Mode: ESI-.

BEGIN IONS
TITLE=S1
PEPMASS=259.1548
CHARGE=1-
53.065 16
59.014 66 C2H3O2-
85.053 14
87.009 100 C3H3O3-
97.066 21 C6H9O-
99.045 25 C5H7O2-
143.072 21 C7H11O3-
165.869 14
211.213 14
259.155 75 precursor
END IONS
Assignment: The ion is C13H23O5-. Retention time: 15.2 min. CE 30.

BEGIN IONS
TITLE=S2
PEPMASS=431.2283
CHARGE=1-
56.963 30
59.014 100 C2H3O2-
87.009 78 C3H3O3-
97.066 43 C6H9O-
102.930 29
113.061 33 C6H9O2-
143.072 35 C7H11O3-
161.063 28
233.191 30 C16H25O-
305.233 32
395.221 36
END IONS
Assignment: Best ion formula, uncertain: C21H35O9-. Retention time: 15.2 min. CE 30.

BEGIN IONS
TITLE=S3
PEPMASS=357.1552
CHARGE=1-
59.014 100 C2H3O2-
71.014 26 C3H3O2-
87.009 47 C3H3O3-
113.062 23
143.072 39 C7H11O3-
209.261 22
END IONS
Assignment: The ion is C17H25O8-. Retention time: 15.2 min. CE 30.

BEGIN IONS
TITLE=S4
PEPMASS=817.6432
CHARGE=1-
87.009 2
100.934 2
152.931 1
158.976 2
168.043 19 C4H11NO4P-
291.189 1
419.765 1
510.902 1
743.608 100 C42H84N2O6P- (loss of C3H6O2)
744.612 14
END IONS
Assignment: [M+CH3COO]- of SM 38:1;O2, C43H87N2O6P. Retention time: 15.2 min. CE 30.

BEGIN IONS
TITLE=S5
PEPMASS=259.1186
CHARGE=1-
57.035 19 C3H5O-
59.014 48 C2H3O2-
87.008 71 C3H3O3-
153.092 13 C9H13O2-
162.853 15
223.778 12
248.252 13
259.119 100 precursor
END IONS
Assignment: The ion is C12H19O6-. Retention time: 15.2 min. CE 30.

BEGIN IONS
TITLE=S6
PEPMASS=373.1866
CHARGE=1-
59.014 100 C2H3O2-
87.009 12 C3H3O3-
87.045 13 C4H7O2-
109.933 13
113.061 14 C6H9O2-
143.071 16 C7H11O3-
148.068 15
223.782 13
236.898 12
241.276 13
322.911 13
373.182 21 precursor
END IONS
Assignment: The ion is C18H29O8-. Retention time: 15.2 min. CE 30.

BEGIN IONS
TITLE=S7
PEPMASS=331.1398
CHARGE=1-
59.014 100 C2H3O2-
66.944 8
87.009 14 C3H3O3-
113.061 8 C6H9O2-
271.120 17
END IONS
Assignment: The ion is C15H23O8-. Retention time: 15.2 min. CE 30.

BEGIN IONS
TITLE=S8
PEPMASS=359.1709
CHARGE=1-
59.014 100 C2H3O2-
87.046 12 C4H7O2-
99.046 12 C5H7O2-
291.224 11
END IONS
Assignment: The ion is C17H27O8-. Possibly formed in the source. Retention time: 15.2 min. CE 30.

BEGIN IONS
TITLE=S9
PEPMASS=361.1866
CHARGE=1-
59.014 100 C2H3O2-
73.030 36 C3H5O2-
79.876 19
113.061 27 C6H9O2-
130.029 19
267.027 17
349.867 17
END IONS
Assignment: The ion is C17H29O8-. Retention time: 15.2 min. CE 30.

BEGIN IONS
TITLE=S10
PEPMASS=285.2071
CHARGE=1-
59.014 89 C2H3O2-
87.009 33 C3H3O3-
267.197 45 C16H27O3- (loss of H2O)
285.206 100 precursor
END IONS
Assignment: The ion is C16H29O4-. Retention time: 15.2 min. CE 30.

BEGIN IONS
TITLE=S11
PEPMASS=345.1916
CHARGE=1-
59.014 100 C2H3O2-
65.088 14
87.009 29 C3H3O3-
97.066 15 C6H9O-
113.061 21 C6H9O2-
144.162 14
188.944 14
END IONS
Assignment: The ion is C17H29O7-. Retention time: 15.2 min. CE 30.

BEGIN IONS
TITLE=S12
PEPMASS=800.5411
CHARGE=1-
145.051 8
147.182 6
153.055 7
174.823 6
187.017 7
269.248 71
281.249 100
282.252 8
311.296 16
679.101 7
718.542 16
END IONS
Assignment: No confident match or formula. Retention time: 15.2 min. CE 30.

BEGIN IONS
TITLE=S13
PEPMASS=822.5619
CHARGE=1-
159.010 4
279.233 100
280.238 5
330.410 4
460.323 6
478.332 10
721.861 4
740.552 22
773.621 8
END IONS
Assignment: Not annotated. Retention time: 15.2 min. CE 30.

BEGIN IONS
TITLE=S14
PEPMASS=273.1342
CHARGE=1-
57.034 23 C3H5O-
59.014 75 C2H3O2-
80.075 15
87.009 45 C3H3O3-
87.045 22 C4H7O2-
120.066 17
213.076 87 C10H13O5- (loss of C3H8O)
273.135 100 precursor
END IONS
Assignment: The ion is C13H21O6-. Retention time: 15.2 min. CE 30.

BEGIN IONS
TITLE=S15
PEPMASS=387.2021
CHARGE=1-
58.002 19
59.014 100 C2H3O2-
74.882 23
87.009 35 C3H3O3-
212.167 23
387.204 54 precursor
END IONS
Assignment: The ion is C19H31O8-. Retention time: 15.2 min. CE 30.

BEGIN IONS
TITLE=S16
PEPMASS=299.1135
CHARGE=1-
59.014 100 C2H3O2-
87.009 79 C3H3O3-
113.061 54 C6H9O2-
END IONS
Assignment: The ion is C14H19O7-. Retention time: 15.2 min. CE 30.

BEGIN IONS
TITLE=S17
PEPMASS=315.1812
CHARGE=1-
58.944 12
59.014 100 C2H3O2-
63.982 12
87.009 19 C3H3O3-
127.042 15
268.283 12
315.183 32 precursor
END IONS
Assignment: The ion is C16H27O6-. Retention time: 15.2 min. CE 30.

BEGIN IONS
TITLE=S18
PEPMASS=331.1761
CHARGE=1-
57.034 9 C3H5O-
59.014 100 C2H3O2-
87.009 23 C3H3O3-
151.898 8
271.119 17 C13H19O6- (loss of C3H8O)
331.176 21 precursor
END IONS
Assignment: The ion is C16H27O7-. Retention time: 15.2 min. CE 30.

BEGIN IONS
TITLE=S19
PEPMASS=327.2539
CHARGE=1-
59.014 39 C2H3O2-
87.009 15 C3H3O3-
113.061 14 C6H9O2-
327.256 100 precursor
END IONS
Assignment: The ion is C19H35O4-. Retention time: 15.2 min. CE 30.

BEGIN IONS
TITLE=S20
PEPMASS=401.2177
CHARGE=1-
59.014 100 C2H3O2-
79.948 16
87.008 18 C3H3O3-
245.194 15
END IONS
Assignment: The ion is C20H33O8-. Retention time: 15.2 min. CE 30.

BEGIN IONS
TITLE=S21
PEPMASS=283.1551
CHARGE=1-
83.050 100 C5H7O-
97.066 67 C6H9O-
99.045 83 C5H7O2-
265.182 76
283.157 88 precursor
END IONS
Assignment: The ion is C15H23O5-. Retention time: 15.2 min. CE 30.

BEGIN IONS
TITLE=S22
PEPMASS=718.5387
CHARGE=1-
140.012 3
196.038 2
241.217 3
269.248 100 C17H33O2-
270.252 7
297.280 1
361.133 2
448.285 1
466.294 4
718.540 10 precursor
END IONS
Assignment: The ion is C39H77NO8P-. Retention time: 15.3 min. CE 30.

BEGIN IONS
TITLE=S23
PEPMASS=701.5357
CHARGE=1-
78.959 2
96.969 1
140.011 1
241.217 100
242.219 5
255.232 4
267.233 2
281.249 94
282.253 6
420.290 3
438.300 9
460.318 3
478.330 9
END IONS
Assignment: Not annotated. Retention time: 15.3 min. CE 30.

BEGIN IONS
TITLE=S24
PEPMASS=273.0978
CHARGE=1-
53.075 18
59.014 100 C2H3O2-
87.009 67 C3H3O3-
110.097 21
198.234 21
213.077 69 C10H13O5- (loss of C2H4O2)
273.098 54 precursor
END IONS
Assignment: The ion is C12H17O7-. Retention time: 15.3 min. CE 30.

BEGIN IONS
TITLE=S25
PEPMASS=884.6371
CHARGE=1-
112.986 8
142.955 6
279.194 8
279.232 100 C18H31O2-
281.250 14
295.264 13 C19H35O2-
307.265 20 C20H35O2-
323.296 40 C21H39O2-
351.199 5
457.364 5
709.974 6
810.603 28 C46H85NO8P- (loss of C3H6O2)
END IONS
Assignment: PC 18:2_21:1, C47H88NO8P, [M+CH3COO]-; phosphatidylcholine by its class-specific fragments. Chain lengths come from the fragments; sn-positions and double-bond positions are open. Retention time: 15.3 min. CE 30.

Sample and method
Mass spectrometer: Thermo Orbitrap ID-X Tribrid
Study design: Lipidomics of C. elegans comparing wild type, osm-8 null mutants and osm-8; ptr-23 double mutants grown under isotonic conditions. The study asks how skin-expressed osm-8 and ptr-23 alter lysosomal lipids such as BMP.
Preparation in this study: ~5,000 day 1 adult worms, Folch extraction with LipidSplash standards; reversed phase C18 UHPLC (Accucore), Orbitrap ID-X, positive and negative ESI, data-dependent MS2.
Run type: pooled QC
Method: negative mode lipidomics, C18
This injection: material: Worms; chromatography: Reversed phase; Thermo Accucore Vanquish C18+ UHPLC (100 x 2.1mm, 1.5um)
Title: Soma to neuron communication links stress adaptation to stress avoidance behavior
